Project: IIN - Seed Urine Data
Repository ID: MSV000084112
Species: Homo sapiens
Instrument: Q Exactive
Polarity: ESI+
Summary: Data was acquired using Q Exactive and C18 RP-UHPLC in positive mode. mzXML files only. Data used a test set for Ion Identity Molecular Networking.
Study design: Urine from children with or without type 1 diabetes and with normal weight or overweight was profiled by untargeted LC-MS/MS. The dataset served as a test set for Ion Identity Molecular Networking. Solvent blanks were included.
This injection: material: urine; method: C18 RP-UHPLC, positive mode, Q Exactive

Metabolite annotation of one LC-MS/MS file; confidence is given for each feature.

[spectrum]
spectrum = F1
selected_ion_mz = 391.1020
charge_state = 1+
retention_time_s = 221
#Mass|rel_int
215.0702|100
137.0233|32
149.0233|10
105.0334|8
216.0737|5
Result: Composition C19H19O9+; not identified further.
Annotated peaks: 215.0702 C13H11O3+; 149.0233 C8H5O3+; 137.0233 C7H5O3+; 105.0334 C7H5O+

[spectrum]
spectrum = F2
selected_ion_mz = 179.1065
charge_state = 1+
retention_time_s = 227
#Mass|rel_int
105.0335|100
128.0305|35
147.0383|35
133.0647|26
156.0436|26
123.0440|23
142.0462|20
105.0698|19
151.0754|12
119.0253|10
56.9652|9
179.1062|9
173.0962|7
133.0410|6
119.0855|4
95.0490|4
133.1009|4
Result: Likely formula C11H14O2 ([M+H]+, ion C11H15O2+).
Possible structures for C11H14O2 [M+H]+ (probability): Methyl eugenol, C=CCc1ccc(OC)c(OC)c1: 25%; Butyl benzoate, CCCCOC(=O)c1ccccc1: 21%; 4-tert-Butylbenzoic acid, CC(C)(C)c1ccc(C(=O)O)cc1: 15%; something else: 39%
Annotated peaks: 179.1062 precursor; 151.0754 C9H11O2+ (loss of C2H4); 133.0647 C9H9O+ (loss of C2H6O); 123.0440 C7H7O2+ (loss of C4H8); 119.0855 C9H11+ (loss of C2H4O2); 105.0698 C8H9+ (loss of C3H6O2); 105.0335 C7H5O+ (loss of C4H10O)

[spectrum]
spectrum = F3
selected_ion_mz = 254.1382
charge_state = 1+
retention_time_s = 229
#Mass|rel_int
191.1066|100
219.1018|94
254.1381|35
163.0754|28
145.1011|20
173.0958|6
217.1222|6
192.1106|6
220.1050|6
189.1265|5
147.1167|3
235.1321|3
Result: C13H16O4, seen as [M+NH4]+; assigned to Ibuprofen carboxy acid, CC(Cc1ccc(C(C)C(=O)O)cc1)C(=O)O.
Possible structures for C13H16O4 [M+NH4]+ (probability): Ibuprofen carboxy acid, CC(Cc1ccc(C(C)C(=O)O)cc1)C(=O)O: 91%; something else: 9%
Annotated peaks: 254.1381 precursor; 219.1018 C13H15O3+ (loss of H2O + NH3); 191.1066 C12H15O2+ (loss of CH5NO2); 173.0958 C12H13O+ (loss of CH7NO3); 163.0754 C10H11O2+ (loss of C3H9NO2); 145.1011 C11H13+

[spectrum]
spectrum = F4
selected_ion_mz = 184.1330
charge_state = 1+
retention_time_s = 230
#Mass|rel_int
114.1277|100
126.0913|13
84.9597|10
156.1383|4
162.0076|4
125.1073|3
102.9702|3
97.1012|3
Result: Composition C10H18NO2+; not identified further.
Possible structures for C10H19NO3 [M+H-H2O]+ (probability): N-Acetylaminooctanoic acid, CCCCCCC(NC(C)=O)C(=O)O: 29%; something else: 71%
Annotated peaks: 156.1383 C9H18NO+ (loss of CO); 126.0913 C7H12NO+ (loss of C3H6O); 114.1277 C7H16N+ (loss of C3H2O2)

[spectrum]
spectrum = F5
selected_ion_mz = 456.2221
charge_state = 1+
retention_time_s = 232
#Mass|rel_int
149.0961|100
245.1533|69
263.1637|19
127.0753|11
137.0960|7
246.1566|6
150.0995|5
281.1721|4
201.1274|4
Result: Likely formula C22H30O9 ([M+NH4]+, ion C22H34NO9+).
Annotated peaks: 263.1637 C16H23O3+; 245.1533 C16H21O2+; 149.0961 C10H13O+; 137.0960 C9H13O+; 127.0753 C7H11O2+

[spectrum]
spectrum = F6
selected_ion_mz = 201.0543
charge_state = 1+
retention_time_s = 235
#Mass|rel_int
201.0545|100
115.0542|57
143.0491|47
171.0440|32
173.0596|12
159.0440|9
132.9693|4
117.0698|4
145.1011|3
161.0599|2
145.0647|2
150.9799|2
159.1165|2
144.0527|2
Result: Composition C12H9O3+; not identified further.
Annotated peaks: 201.0545 precursor; 173.0596 C11H9O2+ (loss of CO); 171.0440 C11H7O2+ (loss of CH2O); 159.0440 C10H7O2+ (loss of C2H2O); 143.0491 C10H7O+ (loss of C2H2O2); 117.0698 C9H9+ (loss of C3O3); 115.0542 C9H7+ (loss of C3H2O3)

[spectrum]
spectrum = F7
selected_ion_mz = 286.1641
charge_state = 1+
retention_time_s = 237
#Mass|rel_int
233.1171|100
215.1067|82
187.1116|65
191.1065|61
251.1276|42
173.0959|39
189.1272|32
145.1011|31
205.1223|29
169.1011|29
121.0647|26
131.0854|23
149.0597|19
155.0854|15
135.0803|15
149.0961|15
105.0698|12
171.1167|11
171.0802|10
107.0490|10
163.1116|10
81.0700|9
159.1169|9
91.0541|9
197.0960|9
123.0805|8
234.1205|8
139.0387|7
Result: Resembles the [M+NH4]+ spectrum of a known compound (C=C1C(=O)OC2C1CCC(C)C1(CCC(=O)O1)C2(C)O, m/z 298.1649); the precursor differs by -C. Ion C14H24NO5+, neutral C14H20O5. The link is tentative.
Annotated peaks: 251.1276 C14H19O4+ (loss of H2O + NH3); 233.1171 C14H17O3+ (loss of 2 H2O + NH3); 215.1067 C14H15O2+ (loss of H9NO3); 205.1223 C13H17O2+ (loss of CH7NO3); 191.1065 C12H15O2+ (loss of C2H9NO3); 189.1272 C13H17O+ (loss of CH7NO4); 187.1116 C13H15O+ (loss of CH9NO4); 173.0959 C12H13O+; 171.1167 C13H15+; 169.1011 C13H13+; 163.1116 C11H15O+; 159.1169 C12H15+; 149.0961 C10H13O+; 149.0597 C9H9O2+; 145.1011 C11H13+; 135.0803 C9H11O+; 131.0854 C10H11+; 121.0647 C8H9O+; 107.0490 C7H7O+; 105.0698 C8H9+; 91.0541 C7H7+; 81.0700 C6H9+

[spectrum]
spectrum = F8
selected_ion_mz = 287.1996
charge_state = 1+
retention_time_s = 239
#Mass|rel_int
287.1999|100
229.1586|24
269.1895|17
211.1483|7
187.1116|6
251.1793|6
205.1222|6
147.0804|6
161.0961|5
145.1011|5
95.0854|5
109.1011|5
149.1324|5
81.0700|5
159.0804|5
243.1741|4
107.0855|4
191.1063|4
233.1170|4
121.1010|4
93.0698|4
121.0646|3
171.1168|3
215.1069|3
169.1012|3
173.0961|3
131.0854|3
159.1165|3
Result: Tentative composition C19H27O2+.
Annotated peaks: 287.1999 precursor; 269.1895 C19H25O+ (loss of H2O); 251.1793 C19H23+ (loss of 2 H2O); 243.1741 C17H23O+ (loss of C2H4O); 229.1586 C16H21O+ (loss of C3H6O); 215.1069 C14H15O2+ (loss of C5H12); 211.1483 C16H19+ (loss of C3H8O2); 205.1222 C13H17O2+ (loss of C6H10); 191.1063 C12H15O2+ (loss of C7H12); 187.1116 C13H15O+; 173.0961 C12H13O+; 171.1168 C13H15+; 169.1012 C13H13+; 161.0961 C11H13O+; 159.1165 C12H15+; 159.0804 C11H11O+; 149.1324 C11H17+; 147.0804 C10H11O+; 145.1011 C11H13+; 131.0854 C10H11+; 121.1010 C9H13+; 121.0646 C8H9O+; 109.1011 C8H13+; 107.0855 C8H11+; 95.0854 C7H11+; 93.0698 C7H9+; 81.0700 C6H9+

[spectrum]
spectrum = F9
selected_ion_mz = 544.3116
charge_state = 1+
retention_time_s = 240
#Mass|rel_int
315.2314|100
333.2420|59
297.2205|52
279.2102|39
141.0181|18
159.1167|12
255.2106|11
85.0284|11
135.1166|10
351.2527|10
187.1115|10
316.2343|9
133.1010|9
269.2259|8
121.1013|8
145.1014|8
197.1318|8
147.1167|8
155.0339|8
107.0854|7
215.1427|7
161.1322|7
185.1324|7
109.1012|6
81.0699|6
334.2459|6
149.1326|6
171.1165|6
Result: Likely formula C27H42O10 ([M+NH4]+, ion C27H46NO10+). Likely class: Steroids and steroid derivatives.
Annotated peaks: 351.2527 C21H35O4+; 333.2420 C21H33O3+; 315.2314 C21H31O2+; 297.2205 C21H29O+; 279.2102 C21H27+; 269.2259 C20H29+; 255.2106 C19H27+; 215.1427 C15H19O+; 197.1318 C15H17+; 187.1115 C13H15O+; 185.1324 C14H17+; 171.1165 C13H15+; 161.1322 C12H17+; 159.1167 C12H15+; 155.0339 C7H7O4+; 149.1326 C11H17+; 147.1167 C11H15+; 145.1014 C11H13+; 141.0181 C6H5O4+; 135.1166 C10H15+; 133.1010 C10H13+; 121.1013 C9H13+; 109.1012 C8H13+; 107.0854 C8H11+; 85.0284 C4H5O2+; 81.0699 C6H9+

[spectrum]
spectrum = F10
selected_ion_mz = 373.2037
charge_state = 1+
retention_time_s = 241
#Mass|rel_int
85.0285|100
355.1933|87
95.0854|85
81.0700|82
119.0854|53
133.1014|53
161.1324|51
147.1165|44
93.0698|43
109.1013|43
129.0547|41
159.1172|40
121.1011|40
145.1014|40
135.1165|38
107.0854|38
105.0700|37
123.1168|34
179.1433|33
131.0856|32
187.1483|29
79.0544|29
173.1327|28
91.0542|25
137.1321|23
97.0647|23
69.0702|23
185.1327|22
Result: The ion is best explained as C19H33O5S+.
Annotated peaks: 355.1933 C19H31O4S+ (loss of H2O); 187.1483 C14H19+; 185.1327 C14H17+; 179.1433 C12H19O+; 173.1327 C13H17+; 161.1324 C12H17+; 159.1172 C12H15+; 147.1165 C11H15+; 145.1014 C11H13+; 137.1321 C10H17+; 135.1165 C10H15+; 133.1014 C10H13+; 131.0856 C10H11+; 129.0547 C6H9O3+; 123.1168 C9H15+; 121.1011 C9H13+; 119.0854 C9H11+; 109.1013 C8H13+; 107.0854 C8H11+; 105.0700 C8H9+; 97.0647 C6H9O+; 95.0854 C7H11+; 93.0698 C7H9+; 91.0542 C7H7+; 85.0285 C4H5O2+; 81.0700 C6H9+; 79.0544 C6H7+; 69.0702 C5H9+

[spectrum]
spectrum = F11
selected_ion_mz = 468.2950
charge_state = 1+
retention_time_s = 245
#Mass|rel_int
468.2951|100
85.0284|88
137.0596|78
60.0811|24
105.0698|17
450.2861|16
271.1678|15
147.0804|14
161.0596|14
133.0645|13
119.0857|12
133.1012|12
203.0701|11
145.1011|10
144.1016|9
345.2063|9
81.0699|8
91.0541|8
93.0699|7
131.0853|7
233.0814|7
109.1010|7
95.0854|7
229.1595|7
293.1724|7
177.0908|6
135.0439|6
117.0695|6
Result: Composition C25H42NO7+; not identified further.
Annotated peaks: 468.2951 precursor; 450.2861 C25H40NO6+ (loss of H2O); 233.0814 C13H13O4+; 229.1595 C16H21O+; 203.0701 C12H11O3+; 177.0908 C11H13O2+; 161.0596 C10H9O2+; 147.0804 C10H11O+; 145.1011 C11H13+; 144.1016 C7H14NO2+; 137.0596 C8H9O2+; 135.0439 C8H7O2+; 133.1012 C10H13+; 133.0645 C9H9O+; 131.0853 C10H11+; 119.0857 C9H11+; 117.0695 C9H9+; 109.1010 C8H13+; 105.0698 C8H9+; 95.0854 C7H11+; 93.0699 C7H9+; 91.0541 C7H7+; 85.0284 C4H5O2+; 81.0699 C6H9+; 60.0811 C3H10N+

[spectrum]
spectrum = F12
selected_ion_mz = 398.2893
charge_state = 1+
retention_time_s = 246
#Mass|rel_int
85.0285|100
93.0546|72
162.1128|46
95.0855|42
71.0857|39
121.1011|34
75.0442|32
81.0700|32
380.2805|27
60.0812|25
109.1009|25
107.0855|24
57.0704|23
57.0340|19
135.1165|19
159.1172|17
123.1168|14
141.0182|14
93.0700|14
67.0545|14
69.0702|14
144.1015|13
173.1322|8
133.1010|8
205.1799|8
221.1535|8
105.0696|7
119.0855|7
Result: Fragments are those of a acylcarnitine. Mass fits CAR 15:2;O, C22H39NO5, as [M+H]+.
Annotated peaks: 380.2805 C22H38NO4+ (loss of H2O); 221.1535 C14H21O2+; 205.1799 C11H25O3+; 173.1322 C13H17+; 162.1128 C7H16NO3+; 159.1172 C12H15+; 144.1015 C7H14NO2+; 141.0182 C6H5O4+; 135.1165 C10H15+; 133.1010 C10H13+; 123.1168 C9H15+; 121.1011 C9H13+; 119.0855 C9H11+; 109.1009 C8H13+; 107.0855 C8H11+; 105.0696 C8H9+; 95.0855 C7H11+; 93.0700 C7H9+; 93.0546 C3H9O3+; 85.0285 C4H5O2+; 81.0700 C6H9+; 75.0442 C3H7O2+; 71.0857 C5H11+; 69.0702 C5H9+; 67.0545 C5H7+; 60.0812 C3H10N+; 57.0704 C4H9+; 57.0340 C3H5O+

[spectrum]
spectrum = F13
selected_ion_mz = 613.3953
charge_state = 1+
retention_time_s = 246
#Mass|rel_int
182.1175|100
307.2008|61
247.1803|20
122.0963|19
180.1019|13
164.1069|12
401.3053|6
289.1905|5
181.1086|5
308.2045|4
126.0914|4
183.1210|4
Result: No annotation.

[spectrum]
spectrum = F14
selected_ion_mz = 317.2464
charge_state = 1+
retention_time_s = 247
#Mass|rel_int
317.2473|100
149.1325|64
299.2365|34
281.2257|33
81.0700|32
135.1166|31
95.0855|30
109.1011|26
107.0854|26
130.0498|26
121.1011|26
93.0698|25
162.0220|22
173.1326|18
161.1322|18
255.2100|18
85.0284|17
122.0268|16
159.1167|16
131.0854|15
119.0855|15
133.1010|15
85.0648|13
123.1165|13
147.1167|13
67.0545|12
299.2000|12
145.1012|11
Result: Composition C21H33O2+; not identified further.
Annotated peaks: 317.2473 precursor; 299.2365 C21H31O+ (loss of H2O); 281.2257 C21H29+ (loss of 2 H2O); 255.2100 C19H27+ (loss of C2H6O2); 173.1326 C13H17+; 161.1322 C12H17+; 159.1167 C12H15+; 149.1325 C11H17+; 147.1167 C11H15+; 145.1012 C11H13+; 135.1166 C10H15+; 133.1010 C10H13+; 131.0854 C10H11+; 123.1165 C9H15+; 121.1011 C9H13+; 119.0855 C9H11+; 109.1011 C8H13+; 107.0854 C8H11+; 95.0855 C7H11+; 93.0698 C7H9+; 85.0648 C5H9O+; 85.0284 C4H5O2+; 81.0700 C6H9+; 67.0545 C5H7+

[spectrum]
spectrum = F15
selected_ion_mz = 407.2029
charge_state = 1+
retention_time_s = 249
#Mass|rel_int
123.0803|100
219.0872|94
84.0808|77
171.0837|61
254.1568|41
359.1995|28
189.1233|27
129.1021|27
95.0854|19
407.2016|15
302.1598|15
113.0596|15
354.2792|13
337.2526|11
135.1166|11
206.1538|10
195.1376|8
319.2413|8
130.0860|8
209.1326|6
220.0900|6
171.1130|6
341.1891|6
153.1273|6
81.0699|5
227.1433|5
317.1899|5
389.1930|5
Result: Likely formula C18H34N2O4S2 ([M+H]+, ion C18H35N2O4S2+). Likely class: Carboxylic acids and derivatives.
Possible structures for C18H34N2O4S2 [M+H]+ (probability): CSCCC(CCCCC(=O)NCCCCC(NC(C)=O)C(=O)O)SC (in silico): 12%; something else: 88%
Annotated peaks: 407.2016 precursor; 389.1930 C18H33N2O3S2+ (loss of H2O); 359.1995 C17H31N2O4S+ (loss of CH4S); 341.1891 C17H29N2O3S+ (loss of CH6OS); 319.2413 C16H35N2O2S+ (loss of C2O2S); 317.1899 C15H29N2O3S+ (loss of C3H6OS); 302.1598 C15H28NOS2+; 254.1568 C14H24NOS+; 227.1433 C16H19O+; 219.0872 C10H19OS2+; 206.1538 C13H20NO+; 195.1376 C12H19O2+; 189.1233 C8H17N2O3+; 171.1130 C8H15N2O2+; 171.0837 C9H15OS+; 153.1273 C10H17O+; 135.1166 C10H15+; 130.0860 C6H12NO2+; 129.1021 C6H13N2O+; 123.0803 C8H11O+; 113.0596 C6H9O2+; 95.0854 C7H11+; 84.0808 C5H10N+; 81.0699 C6H9+

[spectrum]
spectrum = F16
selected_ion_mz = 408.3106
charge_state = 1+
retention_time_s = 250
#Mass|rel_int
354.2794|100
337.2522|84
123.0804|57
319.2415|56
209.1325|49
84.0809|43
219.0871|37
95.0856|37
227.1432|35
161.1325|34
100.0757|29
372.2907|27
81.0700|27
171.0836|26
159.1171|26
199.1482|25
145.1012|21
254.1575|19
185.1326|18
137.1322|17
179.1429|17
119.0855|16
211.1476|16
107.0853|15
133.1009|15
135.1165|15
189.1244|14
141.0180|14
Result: Likely formula C24H41NO4 ([M+H]+, ion C24H42NO4+).
Possible structures for C24H41NO4 [M+H]+ (probability): CC(CCC(N)=O)C1CCC2C3C(O)CC4CC(O)CCC4(C)C3CC(O)C12C: 13%; something else: 87%
Annotated peaks: 372.2907 C24H38NO2+ (loss of 2 H2O); 354.2794 C24H36NO+ (loss of 3 H2O); 337.2522 C24H33O+ (loss of H9NO3); 319.2415 C24H31+ (loss of H11NO4); 211.1476 C16H19+; 209.1325 C16H17+; 199.1482 C15H19+; 185.1326 C14H17+; 179.1429 C12H19O+; 161.1325 C12H17+; 159.1171 C12H15+; 145.1012 C11H13+; 141.0180 C6H5O4+; 137.1322 C10H17+; 135.1165 C10H15+; 133.1009 C10H13+; 123.0804 C8H11O+; 119.0855 C9H11+; 107.0853 C8H11+; 100.0757 C5H10NO+; 95.0856 C7H11+; 84.0809 C5H10N+; 81.0700 C6H9+

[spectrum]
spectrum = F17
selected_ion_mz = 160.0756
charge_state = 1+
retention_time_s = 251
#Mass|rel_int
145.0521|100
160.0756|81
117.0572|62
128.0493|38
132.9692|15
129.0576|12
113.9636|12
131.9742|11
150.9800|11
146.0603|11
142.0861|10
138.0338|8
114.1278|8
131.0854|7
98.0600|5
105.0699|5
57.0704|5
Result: Composition C10H10NO+; not identified further.
Annotated peaks: 160.0756 precursor; 146.0603 C9H8NO+ (loss of CH2); 145.0521 C9H7NO+•; 129.0576 C9H7N+•; 128.0493 C9H6N+ (loss of CH4O); 117.0572 C8H7N+•; 105.0699 C8H9+ (loss of C2HNO)

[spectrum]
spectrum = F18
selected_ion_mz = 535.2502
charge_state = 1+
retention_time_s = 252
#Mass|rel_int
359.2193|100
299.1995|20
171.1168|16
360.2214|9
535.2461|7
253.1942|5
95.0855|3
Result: Likely formula C26H40O10 ([M+Na]+, ion C26H40NaO10+).
Annotated peaks: 535.2461 precursor; 359.2193 C20H32NaO4+; 253.1942 C19H25+; 171.1168 C13H15+

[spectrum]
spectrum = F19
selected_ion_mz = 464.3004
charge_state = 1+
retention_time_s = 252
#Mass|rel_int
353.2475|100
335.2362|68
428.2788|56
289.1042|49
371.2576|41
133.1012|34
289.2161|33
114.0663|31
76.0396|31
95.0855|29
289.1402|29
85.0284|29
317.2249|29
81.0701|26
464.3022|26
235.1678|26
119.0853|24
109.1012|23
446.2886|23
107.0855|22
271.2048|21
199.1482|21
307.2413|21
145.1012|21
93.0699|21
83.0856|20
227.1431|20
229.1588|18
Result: Likely formula C26H41NO6 ([M+H]+, ion C26H42NO6+). Likely class: Steroids and steroid derivatives.
Possible structures for C26H41NO6 [M+H]+ (probability): CC(CCC(=O)NCC(=O)O)C1CCC2C3C(O)CC4CC(O)CCC4(C)C3CC(=O)C12C (in silico): 10%; something else: 90%
Annotated peaks: 464.3022 precursor; 446.2886 C26H40NO5+ (loss of H2O); 428.2788 C26H38NO4+ (loss of 2 H2O); 371.2576 C24H35O3+ (loss of C2H7NO3); 353.2475 C24H33O2+; 335.2362 C24H31O+; 317.2249 C24H29+; 307.2413 C23H31+; 289.2161 C19H29O2+; 271.2048 C19H27O+; 229.1588 C16H21O+; 227.1431 C16H19O+; 199.1482 C15H19+; 145.1012 C11H13+; 133.1012 C10H13+; 119.0853 C9H11+; 109.1012 C8H13+; 107.0855 C8H11+; 95.0855 C7H11+; 93.0699 C7H9+; 85.0284 C4H5O2+; 83.0856 C6H11+; 81.0701 C6H9+; 76.0396 C2H6NO2+

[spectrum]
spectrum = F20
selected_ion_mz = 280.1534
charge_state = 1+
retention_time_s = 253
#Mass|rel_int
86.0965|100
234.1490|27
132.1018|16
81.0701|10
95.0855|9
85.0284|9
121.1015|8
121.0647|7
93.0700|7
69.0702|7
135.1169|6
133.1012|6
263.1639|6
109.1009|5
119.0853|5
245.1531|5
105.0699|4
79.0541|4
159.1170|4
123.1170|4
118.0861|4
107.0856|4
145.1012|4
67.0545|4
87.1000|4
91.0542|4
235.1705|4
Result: Composition C15H22NO4+; not identified further.
Annotated peaks: 234.1490 C14H20NO2+ (loss of CH2O2); 159.1170 C12H15+; 135.1169 C10H15+; 133.1012 C10H13+; 132.1018 C6H14NO2+; 123.1170 C9H15+; 121.1015 C9H13+; 121.0647 C8H9O+; 119.0853 C9H11+; 118.0861 C5H12NO2+; 109.1009 C8H13+; 107.0856 C8H11+; 105.0699 C8H9+; 95.0855 C7H11+; 93.0700 C7H9+; 86.0965 C5H12N+; 85.0284 C4H5O2+; 81.0701 C6H9+; 79.0541 C6H7+; 69.0702 C5H9+

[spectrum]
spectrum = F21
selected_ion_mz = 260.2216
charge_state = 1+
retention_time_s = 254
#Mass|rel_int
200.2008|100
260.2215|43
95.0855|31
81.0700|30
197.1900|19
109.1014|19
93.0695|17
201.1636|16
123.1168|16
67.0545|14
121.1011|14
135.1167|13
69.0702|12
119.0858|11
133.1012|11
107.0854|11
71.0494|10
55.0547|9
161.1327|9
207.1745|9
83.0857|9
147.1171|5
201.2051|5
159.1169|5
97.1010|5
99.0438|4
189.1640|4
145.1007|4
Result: Composition C14H30NO3+; not identified further.
Annotated peaks: 260.2215 precursor; 207.1745 C14H23O+ (loss of 2 H2O + NH3); 200.2008 C12H26NO+ (loss of C2H4O2); 197.1900 C13H25O+ (loss of CH5NO2); 189.1640 C14H21+ (loss of H9NO3); 161.1327 C12H17+ (loss of C2H13NO3); 147.1171 C11H15+; 135.1167 C10H15+; 133.1012 C10H13+; 123.1168 C9H15+; 121.1011 C9H13+; 119.0858 C9H11+; 109.1014 C8H13+; 107.0854 C8H11+; 99.0438 C5H7O2+; 97.1010 C7H13+; 95.0855 C7H11+; 93.0695 C7H9+; 83.0857 C6H11+; 81.0700 C6H9+; 71.0494 C4H7O+; 69.0702 C5H9+; 67.0545 C5H7+; 55.0547 C4H7+

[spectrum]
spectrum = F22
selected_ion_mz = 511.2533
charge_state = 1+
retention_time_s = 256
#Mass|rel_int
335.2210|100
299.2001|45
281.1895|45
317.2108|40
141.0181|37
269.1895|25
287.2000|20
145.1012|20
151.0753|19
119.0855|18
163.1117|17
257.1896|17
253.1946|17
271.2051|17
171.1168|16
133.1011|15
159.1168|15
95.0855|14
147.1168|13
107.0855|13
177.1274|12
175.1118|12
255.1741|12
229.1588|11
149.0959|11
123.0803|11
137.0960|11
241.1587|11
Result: Likely formula C26H38O10 ([M+H]+, ion C26H39O10+).
Annotated peaks: 335.2210 C20H31O4+; 317.2108 C20H29O3+; 299.2001 C20H27O2+; 287.2000 C19H27O2+; 281.1895 C20H25O+; 271.2051 C19H27O+; 269.1895 C19H25O+; 257.1896 C18H25O+; 255.1741 C18H23O+; 253.1946 C19H25+; 241.1587 C17H21O+; 229.1588 C16H21O+; 177.1274 C12H17O+; 175.1118 C12H15O+; 171.1168 C13H15+; 163.1117 C11H15O+; 159.1168 C12H15+; 151.0753 C9H11O2+; 149.0959 C10H13O+; 147.1168 C11H15+; 145.1012 C11H13+; 141.0181 C6H5O4+; 137.0960 C9H13O+; 133.1011 C10H13+; 123.0803 C8H11O+; 119.0855 C9H11+; 107.0855 C8H11+; 95.0855 C7H11+
